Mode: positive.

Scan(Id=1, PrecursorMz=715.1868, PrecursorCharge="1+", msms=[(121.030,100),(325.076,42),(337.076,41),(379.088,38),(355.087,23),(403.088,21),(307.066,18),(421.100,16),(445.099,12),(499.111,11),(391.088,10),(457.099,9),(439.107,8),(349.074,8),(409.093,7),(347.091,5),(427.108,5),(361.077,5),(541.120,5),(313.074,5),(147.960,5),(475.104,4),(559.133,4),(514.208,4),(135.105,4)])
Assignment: Unknown. Eluted at 4.3 min.

Scan(Id=2, PrecursorMz=356.1494, PrecursorCharge="1+", msms=[(137.059,100,"C8H9O2+"),(178.107,40),(142.086,31,"C7H12NO2+"),(87.044,28,"C4H7O2+"),(114.055,24,"C5H8NO2+"),(148.075,19,"C9H10NO+"),(161.081,14,"C7H13O4+"),(86.060,12,"C4H8NO+"),(178.087,12,"C10H12NO2+"),(69.033,10,"C4H5O+"),(179.070,10,"C10H11O3+"),(177.078,9),(115.039,8,"C5H7O3+"),(143.070,5,"C7H11O3+"),(161.059,4,"C10H9O2+"),(104.071,4,"C4H10NO2+"),(160.096,4,"C7H14NO3+"),(136.047,4),(133.049,4),(96.044,4),(71.049,3),(97.028,2),(135.044,2),(147.044,2),(165.091,2),(292.131,2),(105.033,2),(337.142,2),(300.802,2),(110.042,2)])
Assignment: Best ion formula, uncertain: C20H22NO5+. (p = 0.84). Eluted at 4.3 min.

Scan(Id=3, PrecursorMz=356.1703, PrecursorCharge="1+", msms=[(137.060,100,"C8H9O2+"),(178.107,40,"C7H16NO4+"),(87.044,33,"C4H7O2+"),(142.086,32,"C7H12NO2+"),(114.055,28,"C5H8NO2+"),(148.076,18,"C9H10NO+"),(86.060,15,"C4H8NO+"),(161.081,11,"C7H13O4+"),(69.033,11,"C4H5O+"),(178.086,11,"C10H12NO2+"),(179.070,9,"C10H11O3+"),(143.070,8,"C7H11O3+"),(177.078,7),(147.044,6,"C9H7O2+"),(115.039,6,"C5H7O3+"),(135.044,5,"C8H7O2+"),(133.050,5,"C5H9O4+"),(160.096,5,"C7H14NO3+"),(104.070,5,"C4H10NO2+"),(136.047,4),(71.049,4,"C4H7O+"),(105.033,3),(165.090,3),(202.792,3),(272.329,2),(275.936,2),(113.927,2)])
Assignment: Ion formula C17H26NO7+; adduct and structure open. (p = 0.95). Eluted at 4.3 min.

Scan(Id=4, PrecursorMz=209.1538, PrecursorCharge="1+", msms=[(93.070,100,"C7H9+"),(95.049,96,"C6H7O+"),(107.085,95,"C8H11+"),(91.054,76,"C7H7+"),(81.070,66,"C6H9+"),(121.101,61,"C9H13+ loss of C4H8O2"),(105.069,53,"C8H9+"),(149.096,51,"C10H13O+ loss of C3H8O"),(95.085,49,"C7H11+"),(79.054,48,"C6H7+"),(67.054,45,"C5H7+"),(55.054,42,"C4H7+"),(121.065,40,"C8H9O+ loss of C5H12O"),(109.101,34,"C8H13+"),(83.049,34,"C5H7O+"),(106.041,33,"C7H6O+•"),(123.080,31,"C8H11O+ loss of C5H10O"),(133.101,30,"C10H13+ loss of C3H8O2"),(69.070,29,"C5H9+"),(109.064,27,"C7H9O+"),(151.111,25,"C10H15O+ loss of C3H6O"),(97.064,22,"C6H9O+"),(131.085,22,"C10H11+ loss of C3H10O2"),(55.018,22,"C3H3O+"),(71.049,18,"C4H7O+"),(57.070,18,"C4H9+"),(119.085,18,"C9H11+ loss of C4H10O2"),(135.080,18,"C9H11O+ loss of C4H10O"),(111.080,17,"C7H11O+ loss of C6H10O"),(107.049,15,"C7H7O+"),(99.080,14,"C6H11O+"),(65.038,13,"C5H5+"),(59.049,13,"C3H7O+"),(125.096,13,"C8H13O+ loss of C5H8O"),(103.054,12,"C8H7+"),(78.046,12,"C6H6+•")])
Assignment: Ion C13H21O2+, likely [M+H]+ of C13H20O2; structure open. (p = 0.71). Eluted at 4.3 min.
Chance of each structure for C13H20O2 [M+H]+: CC(=O)C=CC12OC1(C)CCCC2(C)C 11%; 8-(3,3-dimethyloxiran-2-yl)-6-methylocta-3,5-dien-2-one, CC(=O)C=CC=C(C)CCC1OC1(C)C 3%; none of these 86%

Scan(Id=5, PrecursorMz=386.1812, PrecursorCharge="1+", msms=[(167.070,100,"C9H11O3+"),(178.108,16,"C7H16NO4+"),(142.086,11,"C7H12NO2+"),(87.044,10,"C4H7O2+"),(114.055,10,"C5H8NO2+"),(177.055,9,"C10H9O3+"),(209.081,5,"C11H13O4+"),(69.033,4,"C4H5O+"),(161.081,4),(86.060,4),(115.039,3),(107.049,2),(143.071,2),(160.097,1),(133.048,1),(104.071,1),(181.086,1),(97.028,1),(149.060,1),(120.044,1)])
Assignment: Ion formula C18H28NO8+; adduct and structure open. (p = 0.98). Eluted at 4.3 min.

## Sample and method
Source: Piper arboreum
Preparation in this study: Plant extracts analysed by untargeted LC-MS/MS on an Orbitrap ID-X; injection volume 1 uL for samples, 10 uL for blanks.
Method: Orbitrap ID-X, LC-MS/MS
Title: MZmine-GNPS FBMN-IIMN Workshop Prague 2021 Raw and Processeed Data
